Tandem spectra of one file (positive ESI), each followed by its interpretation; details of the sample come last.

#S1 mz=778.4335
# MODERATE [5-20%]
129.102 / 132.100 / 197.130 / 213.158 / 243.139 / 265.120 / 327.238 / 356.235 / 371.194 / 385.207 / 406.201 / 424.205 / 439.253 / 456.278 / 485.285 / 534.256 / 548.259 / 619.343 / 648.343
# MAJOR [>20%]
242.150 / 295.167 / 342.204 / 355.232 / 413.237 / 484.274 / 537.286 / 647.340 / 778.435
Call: Ion C37H60N7O11+, likely [M+H]+ of C37H59N7O11; structure open. RT 4.2 min.
Peak assignments: 129.102: C6H13N2O+; 197.130: C15H17+; 213.158: C11H21N2O2+; 327.238: C16H31N4O3+; 534.256: C25H36N5O8+; 548.259: C27H38N3O9+; 778.435: C37H60N7O11+ precursor

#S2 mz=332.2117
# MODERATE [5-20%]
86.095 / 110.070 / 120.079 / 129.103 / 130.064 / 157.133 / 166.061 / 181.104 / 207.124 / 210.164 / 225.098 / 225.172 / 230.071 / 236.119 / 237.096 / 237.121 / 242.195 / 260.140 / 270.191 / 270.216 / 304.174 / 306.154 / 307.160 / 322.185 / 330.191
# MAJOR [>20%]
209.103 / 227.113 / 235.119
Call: No confident match or formula. RT 3.7 min.

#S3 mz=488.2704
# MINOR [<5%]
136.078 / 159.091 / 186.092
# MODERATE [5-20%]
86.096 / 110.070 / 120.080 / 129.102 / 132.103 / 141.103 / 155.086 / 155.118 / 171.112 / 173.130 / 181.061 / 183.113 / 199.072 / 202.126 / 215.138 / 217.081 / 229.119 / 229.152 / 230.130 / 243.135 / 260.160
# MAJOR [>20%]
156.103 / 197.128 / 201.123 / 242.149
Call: Ion C21H38N5O8+, likely [M+H]+ of C21H37N5O8; structure open. RT 3.6 min.
Peak assignments: 86.096: C5H12N+; 110.070: C5H8N3+; 120.080: C8H10N+; 129.102: C6H13N2O+; 132.103: C6H14NO2+; 155.086: C12H11+; 155.118: C8H15N2O+; 159.091: C10H11N2+; 171.112: C8H15N2O2+; 181.061: C8H9N2O3+; 183.113: C9H15N2O2+; 186.092: C12H12NO+; 197.128: C10H17N2O2+; 199.072: C8H11N2O4+; 201.123: C9H17N2O3+; 215.138: C10H19N2O3+; 217.081: C8H13N2O5+; 229.119: C10H17N2O4+; 242.149: C11H20N3O3+; 243.135: C11H19N2O4+; 260.160: C11H22N3O4+

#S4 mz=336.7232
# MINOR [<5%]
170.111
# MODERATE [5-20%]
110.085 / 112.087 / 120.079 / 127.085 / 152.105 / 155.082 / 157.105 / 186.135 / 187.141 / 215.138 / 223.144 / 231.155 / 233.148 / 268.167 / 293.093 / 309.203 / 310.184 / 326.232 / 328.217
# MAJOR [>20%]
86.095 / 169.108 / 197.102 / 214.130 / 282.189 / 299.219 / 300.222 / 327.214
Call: Unknown. RT 3.9 min.

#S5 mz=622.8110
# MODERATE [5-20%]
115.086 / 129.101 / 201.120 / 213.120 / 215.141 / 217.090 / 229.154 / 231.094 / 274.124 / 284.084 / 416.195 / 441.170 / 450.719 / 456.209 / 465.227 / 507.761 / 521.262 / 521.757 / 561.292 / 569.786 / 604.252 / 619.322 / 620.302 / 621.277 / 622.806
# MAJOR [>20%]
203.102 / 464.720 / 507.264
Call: Unassigned. RT 3.0 min.

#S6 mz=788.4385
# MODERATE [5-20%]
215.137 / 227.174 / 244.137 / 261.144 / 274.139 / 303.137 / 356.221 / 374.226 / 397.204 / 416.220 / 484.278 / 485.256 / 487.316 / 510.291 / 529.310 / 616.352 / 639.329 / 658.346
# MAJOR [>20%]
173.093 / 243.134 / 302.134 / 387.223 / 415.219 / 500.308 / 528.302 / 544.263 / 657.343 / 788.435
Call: Ion C35H62N7O13+, likely [M+H]+ of C35H61N7O13; structure open. Class: Carboxylic acids and derivatives. RT 4.2 min.
Peak assignments: 215.137: C10H19N2O3+; 227.174: C12H23N2O2+; 544.263: C23H38N5O10+; 788.435: C35H62N7O13+ precursor

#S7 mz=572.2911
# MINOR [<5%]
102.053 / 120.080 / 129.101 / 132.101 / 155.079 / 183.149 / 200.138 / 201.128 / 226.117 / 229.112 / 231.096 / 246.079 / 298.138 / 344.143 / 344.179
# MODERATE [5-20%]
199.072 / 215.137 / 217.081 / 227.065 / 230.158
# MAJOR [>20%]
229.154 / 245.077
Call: Ion C25H42N5O10+, likely [M+H]+ of C25H41N5O10; structure open. RT 3.4 min.
Peak assignments: 183.149: C10H19N2O+; 217.081: C8H13N2O5+; 227.065: C9H11N2O5+; 229.154: C11H21N2O3+; 245.077: C9H13N2O6+

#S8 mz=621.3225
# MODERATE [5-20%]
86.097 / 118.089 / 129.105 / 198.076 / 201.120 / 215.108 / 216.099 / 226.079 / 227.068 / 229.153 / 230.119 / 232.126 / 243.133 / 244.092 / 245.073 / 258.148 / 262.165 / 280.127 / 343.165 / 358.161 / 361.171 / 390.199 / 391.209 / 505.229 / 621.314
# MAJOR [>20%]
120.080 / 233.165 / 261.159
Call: Ion C29H45N6O9+, likely [M+H]+ of C29H44N6O9; structure open. Class: Carboxylic acids and derivatives. RT 3.6 min.
Peak assignments: 86.097: C5H12N+; 120.080: C8H10N+; 229.153: C11H21N2O3+; 233.165: C14H21N2O+; 244.092: C9H14N3O5+; 245.073: C4H13N4O8+; 258.148: C16H20NO2+; 261.159: C15H21N2O2+; 280.127: C13H18N3O4+; 343.165: C19H23N2O4+; 361.171: C14H25N4O7+; 505.229: C24H33N4O8+
Ranked candidates for C29H44N6O9 [M+H]+: CCC(C)C(NC(=O)C(N)Cc1ccccc1)C(=O)NC(CCC(=O)O)C(=O)NC(CC(N)=O)C(=O)NC(C(=O)O)C(C)C (in silico), p=0.06; CC(C)CC(NC(=O)C(N)Cc1ccccc1)C(=O)NC(CCC(=O)O)C(=O)NC(CC(N)=O)C(=O)NC(C(=O)O)C(C)C (in silico), p=0.05; none of these, p=0.89

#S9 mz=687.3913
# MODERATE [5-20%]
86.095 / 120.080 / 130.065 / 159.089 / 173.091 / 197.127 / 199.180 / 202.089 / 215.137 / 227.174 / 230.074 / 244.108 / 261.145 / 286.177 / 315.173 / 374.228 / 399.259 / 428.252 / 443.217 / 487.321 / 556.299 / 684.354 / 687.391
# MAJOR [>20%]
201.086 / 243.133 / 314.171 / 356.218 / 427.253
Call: Ion C31H55N6O11+, likely [M+H]+ of C31H54N6O11; structure open. RT 4.1 min.
Peak assignments: 86.095: C5H12N+; 120.080: C8H10N+; 130.065: C9H8N+; 173.091: C7H13N2O3+; 197.127: C10H17N2O2+; 199.180: C11H23N2O+; 215.137: C10H19N2O3+; 227.174: C12H23N2O2+; 244.108: C13H14N3O2+; 314.171: C14H24N3O5+; 428.252: C19H34N5O6+; 687.391: C31H55N6O11+ precursor

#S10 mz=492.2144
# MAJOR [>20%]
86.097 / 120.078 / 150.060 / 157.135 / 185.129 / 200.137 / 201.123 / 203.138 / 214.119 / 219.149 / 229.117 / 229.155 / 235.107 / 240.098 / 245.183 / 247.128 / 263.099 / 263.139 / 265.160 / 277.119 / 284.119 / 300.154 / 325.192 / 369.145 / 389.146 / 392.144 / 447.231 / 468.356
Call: Unknown. RT 3.9 min.

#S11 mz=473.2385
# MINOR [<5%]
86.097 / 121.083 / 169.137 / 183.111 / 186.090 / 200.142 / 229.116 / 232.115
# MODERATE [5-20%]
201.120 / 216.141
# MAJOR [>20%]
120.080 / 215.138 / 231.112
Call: Composition C24H33N4O6+; not identified further. RT 4.0 min.
Peak assignments: 86.097: C5H12N+; 120.080: C8H10N+; 183.111: C9H15N2O2+; 186.090: C12H12NO+; 215.138: C10H19N2O3+; 231.112: C13H15N2O2+

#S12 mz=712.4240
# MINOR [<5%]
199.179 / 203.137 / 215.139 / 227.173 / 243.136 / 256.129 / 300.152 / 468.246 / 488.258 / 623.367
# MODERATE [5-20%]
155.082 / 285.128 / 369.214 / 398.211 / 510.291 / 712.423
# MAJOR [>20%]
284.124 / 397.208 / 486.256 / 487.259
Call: Ion C33H58N7O10+, likely [M+H]+ of C33H57N7O10; structure open. Class: Carboxylic acids and derivatives. RT 3.7 min.
Peak assignments: 468.246: C21H34N5O7+; 486.256: C21H36N5O8+; 510.291: C24H40N5O7+; 712.423: C33H58N7O10+ precursor

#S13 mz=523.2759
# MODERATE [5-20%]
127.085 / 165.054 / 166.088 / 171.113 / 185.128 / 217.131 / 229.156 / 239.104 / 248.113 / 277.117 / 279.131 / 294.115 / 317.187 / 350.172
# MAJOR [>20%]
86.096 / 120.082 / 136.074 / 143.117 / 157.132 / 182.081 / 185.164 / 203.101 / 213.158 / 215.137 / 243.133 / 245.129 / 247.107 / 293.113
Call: Ion C25H39N4O8+, likely [M+H]+ of C25H38N4O8; structure open. Class: Polypeptides. RT 3.4 min.
Peak assignments: 86.096: C5H12N+; 127.085: C6H11N2O+; 136.074: C8H10NO+; 143.117: C7H15N2O+; 157.132: C8H17N2O+; 165.054: C9H9O3+; 171.113: C8H15N2O2+; 182.081: C9H12NO3+; 185.128: C9H17N2O2+; 185.164: C10H21N2O+; 203.101: C8H15N2O4+; 213.158: C11H21N2O2+; 215.137: C10H19N2O3+; 217.131: C13H17N2O+; 243.133: C11H19N2O4+; 245.129: C14H17N2O2+; 247.107: C13H15N2O3+; 277.117: C14H17N2O4+; 293.113: C14H17N2O5+

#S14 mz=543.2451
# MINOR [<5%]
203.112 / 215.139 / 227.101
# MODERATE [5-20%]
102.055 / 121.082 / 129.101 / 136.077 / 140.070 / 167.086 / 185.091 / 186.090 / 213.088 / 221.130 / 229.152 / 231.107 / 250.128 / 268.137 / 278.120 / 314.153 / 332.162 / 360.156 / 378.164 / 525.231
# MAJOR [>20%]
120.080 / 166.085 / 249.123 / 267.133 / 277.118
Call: Ion C27H35N4O8+, likely [M+H]+ of C27H34N4O8; structure open. RT 3.7 min.
Peak assignments: 102.055: C4H8NO2+; 120.080: C8H10N+; 129.101: C6H13N2O+; 140.070: C7H10NO2+; 166.085: C9H12NO2+; 167.086: C13H11+; 185.091: C8H13N2O3+; 186.090: C12H12NO+; 203.112: C7H15N4O3+; 213.088: C9H13N2O4+; 215.139: C10H19N2O3+; 221.130: C17H17+; 227.101: C10H15N2O4+; 229.152: C11H21N2O3+; 231.107: C8H15N4O4+; 249.123: C13H17N2O3+; 267.133: C13H19N2O4+; 277.118: C14H17N2O4+; 378.164: C18H24N3O6+; 525.231: C27H33N4O7+ (H2O lost)
Ranked candidates for C27H34N4O8 [M+H]+: CC(O)C(NC(=O)C(CCC(=O)O)NC(=O)C(N)Cc1ccccc1)C(=O)NC(Cc1ccccc1)C(=O)O (in silico), p=0.16; none of these, p=0.84

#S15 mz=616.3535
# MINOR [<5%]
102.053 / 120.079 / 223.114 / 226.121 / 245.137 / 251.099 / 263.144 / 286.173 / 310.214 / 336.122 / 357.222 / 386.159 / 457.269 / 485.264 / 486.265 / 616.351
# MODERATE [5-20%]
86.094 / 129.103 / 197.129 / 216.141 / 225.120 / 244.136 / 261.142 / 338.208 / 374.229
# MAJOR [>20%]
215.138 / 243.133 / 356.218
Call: Ion C28H50N5O10+, likely [M+H]+ of C28H49N5O10; structure open. RT 4.1 min.
Peak assignments: 197.129: C10H17N2O2+; 215.138: C10H19N2O3+; 243.133: C11H19N2O4+; 261.142: C11H21N2O5+; 356.218: C17H30N3O5+; 485.264: C27H37N2O6+; 616.351: C28H50N5O10+ precursor

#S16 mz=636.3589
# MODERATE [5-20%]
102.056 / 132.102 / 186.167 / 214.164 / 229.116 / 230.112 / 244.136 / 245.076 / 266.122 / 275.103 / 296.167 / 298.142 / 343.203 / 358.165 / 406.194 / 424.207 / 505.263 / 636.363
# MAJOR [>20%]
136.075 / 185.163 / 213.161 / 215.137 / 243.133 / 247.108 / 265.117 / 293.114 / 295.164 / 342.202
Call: Ion C31H50N5O9+, likely [M+H]+ of C31H49N5O9; structure open. RT 4.0 min.
Peak assignments: 132.102: C6H14NO2+; 136.075: C8H10NO+; 185.163: C10H21N2O+; 213.161: C11H21N2O2+; 230.112: C9H16N3O4+; 243.133: C11H19N2O4+; 245.076: C9H13N2O6+; 247.108: C13H15N2O3+; 265.117: C13H17N2O4+; 295.164: C15H23N2O4+; 298.142: C18H20NO3+; 358.165: C20H24NO5+; 424.207: C20H30N3O7+; 505.263: C25H37N4O7+; 636.363: C31H50N5O9+ precursor

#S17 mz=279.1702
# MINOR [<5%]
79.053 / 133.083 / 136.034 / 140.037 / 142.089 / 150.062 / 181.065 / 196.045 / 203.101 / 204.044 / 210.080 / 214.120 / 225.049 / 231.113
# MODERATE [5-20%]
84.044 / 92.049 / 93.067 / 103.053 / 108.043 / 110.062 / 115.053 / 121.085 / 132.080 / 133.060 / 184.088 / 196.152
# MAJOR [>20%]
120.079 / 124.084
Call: Ion C15H23N2O3+, likely [M+H]+ of C15H22N2O3; structure open. Class: Carboxylic acids and derivatives. RT 3.4 min.
Peak assignments: 79.053: C6H7+; 84.044: C4H6NO+; 92.049: C6H6N+; 103.053: C8H7+; 108.043: C6H6NO+; 115.053: C9H7+; 120.079: C8H10N+; 132.080: C9H10N+; 133.060: C4H9N2O3+; 231.113: C13H15N2O2+ (C2H8O lost)

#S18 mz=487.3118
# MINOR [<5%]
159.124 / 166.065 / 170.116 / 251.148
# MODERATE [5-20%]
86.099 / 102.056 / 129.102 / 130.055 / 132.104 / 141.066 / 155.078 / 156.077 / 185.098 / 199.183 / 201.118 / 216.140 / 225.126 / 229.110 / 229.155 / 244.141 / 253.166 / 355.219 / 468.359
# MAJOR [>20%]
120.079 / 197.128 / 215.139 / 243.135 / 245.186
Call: Ion C23H43N4O7+, likely [M+H]+ of C23H42N4O7; structure open. RT 4.1 min.
Peak assignments: 102.056: C4H8NO2+; 120.079: C8H10N+; 129.102: C6H13N2O+; 141.066: C6H9N2O2+; 159.124: C6H15N4O+; 166.065: C12H8N+; 197.128: C10H17N2O2+; 215.139: C10H19N2O3+; 225.126: C16H17O+; 229.155: C11H21N2O3+; 243.135: C11H19N2O4+; 245.186: C12H25N2O3+; 253.166: C12H21N4O2+

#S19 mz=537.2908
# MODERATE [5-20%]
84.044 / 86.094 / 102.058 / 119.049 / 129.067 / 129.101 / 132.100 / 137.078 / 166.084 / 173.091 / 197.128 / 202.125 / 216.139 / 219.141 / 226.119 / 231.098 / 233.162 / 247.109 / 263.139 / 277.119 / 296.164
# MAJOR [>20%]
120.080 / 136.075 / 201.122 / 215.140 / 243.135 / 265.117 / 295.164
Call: Ion C26H41N4O8+, likely [M+H]+ of C26H40N4O8; structure open. Class: Polypeptides. RT 3.8 min.
Peak assignments: 84.044: C4H6NO+; 119.049: C8H7O+; 120.080: C8H10N+; 129.067: C5H9N2O2+; 129.101: C6H13N2O+; 136.075: C8H10NO+; 173.091: C7H13N2O3+; 197.128: C10H17N2O2+; 201.122: C9H17N2O3+; 231.098: C9H15N2O5+; 233.162: C14H21N2O+; 243.135: C11H19N2O4+; 263.139: C14H19N2O3+; 265.117: C13H17N2O4+; 295.164: C15H23N2O4+; 296.164: C19H22NO2+

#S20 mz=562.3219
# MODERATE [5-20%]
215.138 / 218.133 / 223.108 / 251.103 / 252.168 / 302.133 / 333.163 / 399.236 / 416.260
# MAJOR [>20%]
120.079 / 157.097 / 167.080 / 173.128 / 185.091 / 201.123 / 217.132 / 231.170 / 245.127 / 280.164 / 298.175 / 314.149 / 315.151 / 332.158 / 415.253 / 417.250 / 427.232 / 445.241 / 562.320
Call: Ion C28H44N5O7+, likely [M+H]+ of C28H43N5O7; structure open. Class: Polypeptides. RT 4.0 min.
Peak assignments: 120.079: C8H10N+; 157.097: C7H13N2O2+; 167.080: C8H11N2O2+; 173.128: C8H17N2O2+; 185.091: C8H13N2O3+; 201.123: C9H17N2O3+; 215.138: C10H19N2O3+; 217.132: C13H17N2O+; 223.108: C11H15N2O3+; 231.170: C11H23N2O3+; 245.127: C14H17N2O2+; 251.103: C12H15N2O4+; 252.168: C13H22N3O2+; 280.164: C14H22N3O3+; 298.175: C14H24N3O4+; 302.133: C12H20N3O6+; 314.149: C17H20N3O3+; 415.253: C19H35N4O6+; 427.232: C23H31N4O4+; 445.241: C23H33N4O5+; 562.320: C28H44N5O7+ precursor
Ranked candidates for C28H43N5O7 [M+H]+: CCC(C)C(NC(=O)C(CO)NC(=O)C1CCCN1C(=O)C(N)Cc1ccccc1)C(=O)NC(C(=O)O)C(C)C (in silico), p=0.07; CC(C)CC(NC(=O)C(CO)NC(=O)C1CCCN1C(=O)C(N)Cc1ccccc1)C(=O)NC(C(=O)O)C(C)C (in silico), p=0.05; none of these, p=0.88

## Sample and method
Organism or sample type: Homo sapiens
MS platform: maXis
Clinical group: cystic fibrosis
Method: Bruker maXis Impact II, C18 reversed-phase LC-MS/MS
Extract: ethyl acetate and methanol
Material: sputum
Dataset: Longitudinal CF Sputum Samples
